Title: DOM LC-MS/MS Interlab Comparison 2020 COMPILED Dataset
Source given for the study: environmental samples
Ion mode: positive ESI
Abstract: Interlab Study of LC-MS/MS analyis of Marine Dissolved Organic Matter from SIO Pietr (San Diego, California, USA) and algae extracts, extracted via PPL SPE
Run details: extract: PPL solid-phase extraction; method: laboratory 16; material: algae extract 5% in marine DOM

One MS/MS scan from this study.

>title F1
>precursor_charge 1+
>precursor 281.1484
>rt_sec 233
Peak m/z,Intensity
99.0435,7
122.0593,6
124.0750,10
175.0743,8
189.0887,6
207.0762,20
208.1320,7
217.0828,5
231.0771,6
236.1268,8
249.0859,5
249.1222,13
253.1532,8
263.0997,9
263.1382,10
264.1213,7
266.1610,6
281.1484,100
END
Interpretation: Best ion formula, uncertain: C14H21N2O4+.
Annotated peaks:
- 99.0435 C5H7O2+ loss of C9H14N2O2
- 122.0593 C7H8NO+ loss of C7H13NO3
- 124.0750 C7H10NO+ loss of C7H11NO3
- 175.0743 C11H11O2+ loss of C3H10N2O2
- 207.0762 C10H11N2O3+ loss of C4H10O
- 208.1320 C12H18NO2+ loss of C2H3NO2
- 236.1268 C13H18NO3+ loss of CH3NO
- 249.1222 C13H17N2O3+ loss of CH4O
- 253.1532 C13H21N2O3+ loss of CO
- 263.1382 C14H19N2O3+ loss of H2O
- 264.1213 C14H18NO4+ loss of NH3
- 281.1484 C14H21N2O4+ precursor
